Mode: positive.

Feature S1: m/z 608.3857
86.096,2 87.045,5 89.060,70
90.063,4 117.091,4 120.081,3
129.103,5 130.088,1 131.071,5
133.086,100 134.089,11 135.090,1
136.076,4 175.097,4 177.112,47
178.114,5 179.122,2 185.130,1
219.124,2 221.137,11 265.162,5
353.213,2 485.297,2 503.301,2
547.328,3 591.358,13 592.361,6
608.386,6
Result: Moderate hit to HO-PEG13-OH, OCCOCCOCCOCCOCCOCCOCCOCCOCCOCCOCCOCCOCCO; C26H54O14 as [M+NH4]+. The formula is firmer than the structure. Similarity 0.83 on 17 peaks. Eluted at 3.4 min.
Assigned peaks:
608.386 precursor
221.137 C10H21O5+
177.112 C8H17O4+
133.086 C6H13O3+
117.091 C6H13O2+
89.060 C4H9O2+
87.045 C4H7O2+

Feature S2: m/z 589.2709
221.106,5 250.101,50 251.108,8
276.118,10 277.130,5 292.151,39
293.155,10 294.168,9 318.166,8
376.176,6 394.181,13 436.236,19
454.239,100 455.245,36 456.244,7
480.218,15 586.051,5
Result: Ion C34H38FN2O6+, likely [M+H]+ of C34H37FN2O6; structure open. Eluted at 5.4 min.
Assigned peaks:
480.218 C28H31FNO5+ (loss of C6H7NO)
394.181 C24H25FNO3+ (loss of C10H13NO3)
376.176 C20H26NO6+
318.166 C22H21FN+
276.118 C19H15FN+
251.108 C14H16FO3+
250.101 C17H13FN+
221.106 C15H13N2+
Structure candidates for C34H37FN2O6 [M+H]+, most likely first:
COC(=O)CC(O)CC(O)CCn1c(-c2ccc(F)cc2)c(-c2ccccc2)c(C(=O)Nc2ccc(O)cc2)c1C(C)C (in silico) (0.06)
COC(=O)CC(O)CC(O)CCn1c(-c2ccc(F)cc2)c(-c2ccccc2)c(C(=O)Nc2ccccc2O)c1C(C)C (in silico) (0.06)
something else (0.88)

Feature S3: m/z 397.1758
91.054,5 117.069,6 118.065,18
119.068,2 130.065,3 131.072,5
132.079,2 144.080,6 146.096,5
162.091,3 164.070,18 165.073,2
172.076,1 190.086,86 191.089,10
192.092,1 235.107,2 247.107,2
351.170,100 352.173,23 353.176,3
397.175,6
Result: Putatively Benazeprilat (C22H24N2O5, [M+H]+): O=C(O)CN1C(=O)C(NC(CCc2ccccc2)C(=O)O)CCc2ccccc21. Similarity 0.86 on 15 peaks. Eluted at 3.5 min.
Assigned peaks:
397.175 precursor
351.170 C21H23N2O3+ (loss of CH2O2)
247.107 C13H15N2O3+ (loss of C9H10O2)
235.107 C12H15N2O3+ (loss of C10H10O2)
190.086 C11H12NO2+
172.076 C11H10NO+
164.070 C9H10NO2+
162.091 C10H12NO+
146.096 C10H12N+
144.080 C10H10N+
130.065 C9H8N+
118.065 C8H8N+
117.069 C9H9+
91.054 C7H7+ benzyl/tropylium

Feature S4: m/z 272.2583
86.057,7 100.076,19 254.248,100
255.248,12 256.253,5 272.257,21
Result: Ion C16H34NO2+, likely [M+H]+ of C16H33NO2; structure open. Eluted at 5.3 min.
Assigned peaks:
272.257 precursor
254.248 C16H32NO+ (loss of H2O)
100.076 C5H10NO+ (loss of C11H24O)
Structure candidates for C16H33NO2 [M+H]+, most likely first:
CCCCCCCCCCCCN1CCOC(O)C1 (in silico) (0.11)
something else (0.89)

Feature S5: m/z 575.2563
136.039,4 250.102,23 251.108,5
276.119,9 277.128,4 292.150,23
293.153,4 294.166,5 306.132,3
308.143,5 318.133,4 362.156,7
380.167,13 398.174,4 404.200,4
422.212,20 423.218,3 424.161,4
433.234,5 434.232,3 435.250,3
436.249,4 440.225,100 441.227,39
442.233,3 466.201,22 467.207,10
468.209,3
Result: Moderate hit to para-Hydroxyatorvastatin, CC(C)c1c(C(=O)Nc2ccc(O)cc2)c(-c2ccccc2)c(-c2ccc(F)cc2)n1CCC(O)CC(O)CC(=O)O; C33H35FN2O6 as [M+H]+. The formula is firmer than the structure. Could also be ortho-Hydroxyatorvastatin (CC(C)c1c(C(=O)Nc2ccccc2O)c(-c2ccccc2)c(-c2ccc(F)cc2)n1CCC(O)CC(O)CC(=O)O). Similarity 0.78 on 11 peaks. Eluted at 5.7 min.
Assigned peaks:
292.150 C20H19FN+
276.119 C19H15FN+
250.102 C17H13FN+

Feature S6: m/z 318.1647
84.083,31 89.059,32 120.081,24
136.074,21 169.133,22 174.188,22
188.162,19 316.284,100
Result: Not annotated. Eluted at 3.4 min.

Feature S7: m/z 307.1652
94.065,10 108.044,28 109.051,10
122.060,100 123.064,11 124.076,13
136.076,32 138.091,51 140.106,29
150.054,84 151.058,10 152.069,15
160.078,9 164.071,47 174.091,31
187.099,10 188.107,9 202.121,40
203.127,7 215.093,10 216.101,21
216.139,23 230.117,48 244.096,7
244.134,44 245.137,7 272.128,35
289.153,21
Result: Composition C16H23N2O4+; not identified further. Eluted at 3.8 min.
Assigned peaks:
289.153 C16H21N2O3+ (loss of H2O)
272.128 C16H18NO3+ (loss of H2O + NH3)
244.096 C14H14NO3+ (loss of C2H9NO)
230.117 C14H16NO2+ (loss of C2H7NO2)
216.101 C13H14NO2+ (loss of C3H9NO2)
215.093 C13H13NO2+•
188.107 C12H14NO+ (loss of C4H9NO3)
187.099 C12H13NO+•
174.091 C11H12NO+ (loss of C5H11NO3)
164.071 C9H10NO2+ (loss of C7H13NO2)
150.054 C8H8NO2+ (loss of C8H15NO2)
140.106 C8H14NO+ (loss of C8H9NO3)
138.091 C8H12NO+ (loss of C8H11NO3)
136.076 C8H10NO+ (loss of C8H13NO3)
124.076 C7H10NO+ (loss of C9H13NO3)
122.060 C7H8NO+ (loss of C9H15NO3)
108.044 C6H6NO+ (loss of C10H17NO3)
94.065 C6H8N+

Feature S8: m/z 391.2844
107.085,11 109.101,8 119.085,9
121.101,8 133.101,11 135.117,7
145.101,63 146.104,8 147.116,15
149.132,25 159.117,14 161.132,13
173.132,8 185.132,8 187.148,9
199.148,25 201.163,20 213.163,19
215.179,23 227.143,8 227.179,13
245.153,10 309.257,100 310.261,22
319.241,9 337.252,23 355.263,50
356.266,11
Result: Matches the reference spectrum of 12-Ketolithocholic acid. Formula C24H38O4, ion [M+H]+, structure O=C1CC2C(CCC3CC(O)CCC32C)C2CCC(C(C)CCC(=O)O)C12C. Eluted at 5.6 min.
Assigned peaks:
355.263 C24H35O2+ (loss of 2 H2O)
337.252 C24H33O+ (loss of 3 H2O)
319.241 C24H31+ (loss of H8O4)
309.257 C23H33+ (loss of CH6O4)
245.153 C16H21O2+ (loss of C8H18O2)
227.179 C17H23+ (loss of C7H16O4)
215.179 C16H23+ (loss of C8H16O4)
213.163 C16H21+ (loss of C8H18O4)
201.163 C15H21+ (loss of C9H18O4)
199.148 C15H19+ (loss of C9H20O4)
187.148 C14H19+
185.132 C14H17+
173.132 C13H17+
161.132 C12H17+
159.117 C12H15+
149.132 C11H17+
147.116 C11H15+
145.101 C11H13+
135.117 C10H15+
133.101 C10H13+
121.101 C9H13+
119.085 C9H11+
109.101 C8H13+
107.085 C8H11+

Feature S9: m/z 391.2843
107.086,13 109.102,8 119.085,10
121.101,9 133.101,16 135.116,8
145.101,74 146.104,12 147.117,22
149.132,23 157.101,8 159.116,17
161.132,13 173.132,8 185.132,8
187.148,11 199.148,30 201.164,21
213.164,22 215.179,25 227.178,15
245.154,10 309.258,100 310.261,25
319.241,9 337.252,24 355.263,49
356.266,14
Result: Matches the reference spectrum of 12-Ketolithocholic acid. Formula C24H38O4, ion [M+H]+, structure CC(CCC(=O)O)C1CCC2C3CCC4CC(O)CCC4(C)C3CC(=O)C12C. Regioisomers cannot be ruled out by MS2. Compound class: Lipids and lipid-like molecules / Steroids and steroid derivatives. Eluted at 5.7 min.
Assigned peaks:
355.263 C24H35O2+ (loss of 2 H2O)
337.252 C24H33O+ (loss of 3 H2O)
319.241 C24H31+ (loss of H8O4)
309.258 C23H33+ (loss of CH6O4)
245.154 C16H21O2+ (loss of C8H18O2)
227.178 C17H23+ (loss of C7H16O4)
215.179 C16H23+ (loss of C8H16O4)
213.164 C16H21+ (loss of C8H18O4)
201.164 C15H21+ (loss of C9H18O4)
199.148 C15H19+ (loss of C9H20O4)
187.148 C14H19+
185.132 C14H17+
173.132 C13H17+
161.132 C12H17+
159.116 C12H15+
157.101 C12H13+
149.132 C11H17+
147.117 C11H15+
145.101 C11H13+
135.116 C10H15+
133.101 C10H13+
121.101 C9H13+
119.085 C9H11+
109.102 C8H13+
107.086 C8H11+

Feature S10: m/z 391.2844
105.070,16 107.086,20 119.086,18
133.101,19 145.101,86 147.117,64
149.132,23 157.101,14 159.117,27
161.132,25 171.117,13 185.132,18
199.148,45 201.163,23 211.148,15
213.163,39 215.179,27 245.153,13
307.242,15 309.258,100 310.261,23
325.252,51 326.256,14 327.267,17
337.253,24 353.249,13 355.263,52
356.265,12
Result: Level 3: C24H38O4 | [M+H]+ | 12-Ketolithocholic acid or isomer | CC(CCC(=O)O)C1CCC2C3CCC4CC(O)CCC4(C)C3CC(=O)C12C. Eluted at 5.7 min.
Assigned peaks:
355.263 C24H35O2+ (loss of 2 H2O)
337.253 C24H33O+ (loss of 3 H2O)
327.267 C23H35O+ (loss of CH2O2 + H2O)
309.258 C23H33+ (loss of CH6O4)
245.153 C16H21O2+ (loss of C8H18O2)
215.179 C16H23+ (loss of C8H16O4)
213.163 C16H21+ (loss of C8H18O4)
201.163 C15H21+ (loss of C9H18O4)
199.148 C15H19+ (loss of C9H20O4)
185.132 C14H17+
171.117 C13H15+
161.132 C12H17+
159.117 C12H15+
157.101 C12H13+
149.132 C11H17+
147.117 C11H15+
145.101 C11H13+
133.101 C10H13+
119.086 C9H11+
107.086 C8H11+
105.070 C8H9+

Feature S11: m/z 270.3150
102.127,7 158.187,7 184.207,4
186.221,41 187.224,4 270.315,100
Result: Composition C18H40N+; not identified further. Likely class: Organonitrogen compounds. Eluted at 6.0 min.
Assigned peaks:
270.315 precursor
186.221 C12H28N+ (loss of C6H12)
102.127 C6H16N+ (loss of C12H24)

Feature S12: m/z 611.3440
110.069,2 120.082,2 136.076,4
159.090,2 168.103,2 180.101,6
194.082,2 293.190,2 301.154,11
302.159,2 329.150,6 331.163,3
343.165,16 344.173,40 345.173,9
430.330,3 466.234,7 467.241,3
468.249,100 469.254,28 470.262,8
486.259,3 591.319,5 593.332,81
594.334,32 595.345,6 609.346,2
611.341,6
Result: Ion C33H47N4O7+, likely [M+H]+ of C33H46N4O7; structure open. Likely class: Tetrapyrroles and derivatives. Eluted at 4.0 min.
Assigned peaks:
611.341 precursor
593.332 C33H45N4O6+ (loss of H2O)
344.173 C19H24N2O4+•
343.165 C19H23N2O4+
329.150 C18H21N2O4+
301.154 C17H21N2O3+
180.101 C10H14NO2+
136.076 C8H10NO+
Structure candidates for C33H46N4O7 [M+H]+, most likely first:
CCC1C(C=C2NC(Cc3[nH]c(CC4NC(=O)C(C(C)O)=C4C)c(C)c3CCC(=O)O)=C(CCC(=O)O)C2C)NC(=O)C1C (0.06)
CC=C1C(O)NC(Cc2[nH]c(C=c3[nH]c(=C(O)C4NC(=O)C(C)C4CC)c(C)c3CCC(=O)O)c(CCC(=O)O)c2C)C1C (0.06)
something else (0.88)

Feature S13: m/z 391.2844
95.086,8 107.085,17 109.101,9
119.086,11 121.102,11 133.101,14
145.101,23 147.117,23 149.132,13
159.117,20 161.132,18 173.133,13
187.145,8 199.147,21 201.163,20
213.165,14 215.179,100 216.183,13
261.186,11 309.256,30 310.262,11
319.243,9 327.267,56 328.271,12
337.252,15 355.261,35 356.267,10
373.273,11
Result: [M+H]+, C24H38O4, C12CCC3CC(O)CCC3(C)C1CC(=O)C1(C)C(C(C)CCC(=O)O)CCC21, 12-Ketolithocholic acid [level 2]. Belongs to Steroids and steroid derivatives. Eluted at 5.4 min.
Assigned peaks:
373.273 C24H37O3+ (loss of H2O)
355.261 C24H35O2+ (loss of 2 H2O)
337.252 C24H33O+ (loss of 3 H2O)
327.267 C23H35O+ (loss of CH2O2 + H2O)
309.256 C23H33+ (loss of CH6O4)
215.179 C16H23+ (loss of C8H16O4)
201.163 C15H21+ (loss of C9H18O4)
199.147 C15H19+ (loss of C9H20O4)
173.133 C13H17+
161.132 C12H17+
159.117 C12H15+
149.132 C11H17+
147.117 C11H15+
145.101 C11H13+
133.101 C10H13+
119.086 C9H11+
109.101 C8H13+
107.085 C8H11+
95.086 C7H11+

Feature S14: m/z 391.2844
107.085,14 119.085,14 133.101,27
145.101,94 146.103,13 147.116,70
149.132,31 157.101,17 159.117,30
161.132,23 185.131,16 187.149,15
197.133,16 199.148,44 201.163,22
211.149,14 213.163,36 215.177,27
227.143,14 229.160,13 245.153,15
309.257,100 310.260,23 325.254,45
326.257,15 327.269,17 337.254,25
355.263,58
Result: Tentative: 12-Ketolithocholic acid (C24H38O4, [M+H]+), CC(CCC(=O)O)C1CCC2C3CCC4CC(O)CCC4(C)C3CC(=O)C12C, or a close isomer. Eluted at 5.7 min.
Assigned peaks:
355.263 C24H35O2+ (loss of 2 H2O)
309.257 C23H33+ (loss of CH6O4)
245.153 C16H21O2+ (loss of C8H18O2)
213.163 C16H21+ (loss of C8H18O4)
201.163 C15H21+ (loss of C9H18O4)
199.148 C15H19+ (loss of C9H20O4)
187.149 C14H19+
185.131 C14H17+
161.132 C12H17+
159.117 C12H15+
157.101 C12H13+
149.132 C11H17+
147.116 C11H15+
145.101 C11H13+
133.101 C10H13+
119.085 C9H11+
107.085 C8H11+

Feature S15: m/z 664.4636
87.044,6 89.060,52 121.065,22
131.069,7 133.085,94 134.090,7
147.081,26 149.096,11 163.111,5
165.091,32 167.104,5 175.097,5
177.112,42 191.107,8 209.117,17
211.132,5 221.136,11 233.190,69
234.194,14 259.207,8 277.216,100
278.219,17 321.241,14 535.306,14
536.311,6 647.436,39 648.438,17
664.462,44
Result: Ion C34H66NO11+, likely [M+NH4]+ of C34H62O11; structure open. Eluted at 6.7 min.
Assigned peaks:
664.462 precursor
647.436 C34H63O11+ (loss of NH3)
321.241 C20H33O3+
277.216 C18H29O2+
233.190 C16H25O+
211.132 C12H19O3+
209.117 C12H17O3+
191.107 C12H15O2+
177.112 C8H17O4+
175.097 C8H15O4+
165.091 C10H13O2+
163.111 C11H15O+
149.096 C10H13O+
147.081 C10H11O+
133.085 C6H13O3+
121.065 C8H9O+
89.060 C4H9O2+
87.044 C4H7O2+
Structure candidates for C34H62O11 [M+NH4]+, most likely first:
Oxtoxynol-10, CC(C)(C)CC(C)(C)c1ccc(OCCOCCOCCOCCOCCOCCOCCOCCOCCOCCO)cc1 (0.47)
CCCCCCCCc1ccc(OCCOCCOCCOCCOCCOCCOCCOCCOCCOCCO)cc1 (0.09)
CCCCCC(C)(C)c1ccc(OCCOCCOCCOCCOCCOCCOCCOCCOCCOCCO)cc1 (0.03)
something else (0.41)

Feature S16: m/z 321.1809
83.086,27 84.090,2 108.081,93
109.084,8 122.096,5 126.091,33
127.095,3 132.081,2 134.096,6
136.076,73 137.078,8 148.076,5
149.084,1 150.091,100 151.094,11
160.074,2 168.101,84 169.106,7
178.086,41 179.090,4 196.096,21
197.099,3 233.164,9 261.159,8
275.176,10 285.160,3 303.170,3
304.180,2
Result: Ion C17H25N2O4+, likely [M+H]+ of C17H24N2O4; structure open. Eluted at 4.0 min.
Assigned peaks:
275.176 C16H23N2O2+ (loss of CH2O2)
261.159 C15H21N2O2+ (loss of C2H4O2)
233.164 C14H21N2O+ (loss of C3H4O3)
196.096 C10H14NO3+ (loss of C7H11NO)
178.086 C10H12NO2+ (loss of C7H13NO2)
168.101 C9H14NO2+ (loss of C8H11NO2)
150.091 C9H12NO+ (loss of C8H13NO3)
148.076 C9H10NO+ (loss of C8H15NO3)
136.076 C8H10NO+ (loss of C9H15NO3)
134.096 C9H12N+ (loss of C8H13NO4)
126.091 C7H12NO+ (loss of C10H13NO3)
122.096 C8H12N+ (loss of C9H13NO4)
108.081 C7H10N+
83.086 C6H11+

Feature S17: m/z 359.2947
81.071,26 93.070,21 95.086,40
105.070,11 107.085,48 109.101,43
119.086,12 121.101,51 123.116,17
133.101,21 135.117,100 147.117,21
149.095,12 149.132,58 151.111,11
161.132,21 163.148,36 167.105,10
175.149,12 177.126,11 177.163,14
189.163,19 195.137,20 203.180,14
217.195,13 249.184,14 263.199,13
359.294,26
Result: Composition C24H39O2+; not identified further. Likely class: Steroids and steroid derivatives. Eluted at 6.9 min.
Assigned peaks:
359.294 precursor
263.199 C17H27O2+ (loss of C7H12)
249.184 C16H25O2+ (loss of C8H14)
217.195 C16H25+ (loss of C8H14O2)
195.137 C12H19O2+ (loss of C12H20)
189.163 C14H21+ (loss of C10H18O2)
177.163 C13H21+ (loss of C11H18O2)
177.126 C12H17O+ (loss of C12H22O)
163.148 C12H19+ (loss of C12H20O2)
161.132 C12H17+ (loss of C12H22O2)
151.111 C10H15O+
149.132 C11H17+
147.117 C11H15+
135.117 C10H15+
133.101 C10H13+
123.116 C9H15+
121.101 C9H13+
119.086 C9H11+
109.101 C8H13+
107.085 C8H11+
105.070 C8H9+
95.086 C7H11+
93.070 C7H9+

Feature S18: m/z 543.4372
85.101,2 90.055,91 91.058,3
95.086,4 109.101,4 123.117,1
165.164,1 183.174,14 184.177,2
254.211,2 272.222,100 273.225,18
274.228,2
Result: Composition C30H59N2O6+; not identified further. Likely class: Carboxylic acids and derivatives. Eluted at 6.3 min.
Assigned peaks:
272.222 C15H30NO3+
183.174 C12H23O+
90.055 C3H8NO2+

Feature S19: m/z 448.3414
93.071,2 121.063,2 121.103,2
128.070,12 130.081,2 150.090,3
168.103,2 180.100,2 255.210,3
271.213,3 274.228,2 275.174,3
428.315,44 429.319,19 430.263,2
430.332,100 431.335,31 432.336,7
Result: Composition C27H46NO4+; not identified further. Likely class: Steroids and steroid derivatives. Eluted at 4.4 min.
Assigned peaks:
430.332 C27H44NO3+ (loss of H2O)
128.070 C6H10NO2+

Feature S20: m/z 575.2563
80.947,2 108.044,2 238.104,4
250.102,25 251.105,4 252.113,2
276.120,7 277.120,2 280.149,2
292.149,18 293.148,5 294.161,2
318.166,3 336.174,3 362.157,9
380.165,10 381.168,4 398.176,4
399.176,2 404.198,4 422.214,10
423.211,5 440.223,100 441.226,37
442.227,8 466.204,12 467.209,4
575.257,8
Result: Level 3: C33H35FN2O6 | [M+H]+ | para-Hydroxyatorvastatin or isomer | CC(C)c1c(C(=O)Nc2ccc(O)cc2)c(-c2ccccc2)c(-c2ccc(F)cc2)n1CCC(O)CC(O)CC(=O)O The spectrum does not separate it from ortho-Hydroxyatorvastatin (CC(C)c1c(C(=O)Nc2ccccc2O)c(-c2ccccc2)c(-c2ccc(F)cc2)n1CCC(O)CC(O)CC(=O)O). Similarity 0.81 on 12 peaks. Eluted at 5.0 min.
Assigned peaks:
575.257 precursor
466.204 C30H27FN2O2+•
440.223 C26H31FNO4+ (loss of C7H5NO2)
422.214 C29H27FN2+•
398.176 C23H25FNO4+ (loss of C10H11NO2)
292.149 C20H19FN+
280.149 C19H19FN+
250.102 C17H13FN+

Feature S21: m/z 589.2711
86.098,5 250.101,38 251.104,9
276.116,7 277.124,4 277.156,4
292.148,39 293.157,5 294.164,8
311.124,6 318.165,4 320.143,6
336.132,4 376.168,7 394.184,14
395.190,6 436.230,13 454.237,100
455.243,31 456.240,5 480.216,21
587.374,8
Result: Ion C34H38FN2O6+, likely [M+H]+ of C34H37FN2O6; structure open. Eluted at 6.1 min.
Assigned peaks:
436.230 C30H29FN2+•
394.184 C27H23FN2+•
376.168 C27H22NO+
318.165 C22H21FN+
294.164 C20H21FN+
292.148 C20H19FN+
277.156 C12H22FN2O4+
277.124 C16H18FO3+
Structure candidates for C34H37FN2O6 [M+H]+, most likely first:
COC(=O)CC(O)CC(O)CCn1c(-c2ccc(F)cc2)c(-c2ccccc2)c(C(=O)Nc2ccc(O)cc2)c1C(C)C (in silico) (0.06)
COC(=O)CC(O)CC(O)CCn1c(-c2ccc(F)cc2)c(-c2ccccc2)c(C(=O)Nc2ccccc2O)c1C(C)C (in silico) (0.06)
something else (0.88)

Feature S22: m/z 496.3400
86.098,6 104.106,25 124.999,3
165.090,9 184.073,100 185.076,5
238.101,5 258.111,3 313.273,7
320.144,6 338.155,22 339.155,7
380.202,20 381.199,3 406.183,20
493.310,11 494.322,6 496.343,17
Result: lysophosphatidylcholine; LPC 16:0; C24H50NO7P; [M+H]+. Branching and the place of the chain on the backbone are not determined. Eluted at 6.5 min.
Assigned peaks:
496.343 precursor
313.273 C19H37O3+ (loss of C5H14NO4P)
184.073 C5H15NO4P+
165.090 C10H13O2+
104.106 C5H14NO+

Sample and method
Organism or sample type: Homo sapiens
Instrument: maXis
Study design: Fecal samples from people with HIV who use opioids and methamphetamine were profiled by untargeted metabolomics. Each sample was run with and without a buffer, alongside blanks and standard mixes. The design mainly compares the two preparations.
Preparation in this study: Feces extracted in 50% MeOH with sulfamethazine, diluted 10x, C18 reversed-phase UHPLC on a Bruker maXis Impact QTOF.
Run details: extract: 50% methanol; clinical group: HIV infection with opioid and methamphetamine addiction; treatment: with buffer; method: C18 RP-UHPLC, Bruker maXis Impact; material: feces
Study: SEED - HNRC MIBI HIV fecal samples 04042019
Tags: CMI, SEED, HIV, fecal, Human
Accession: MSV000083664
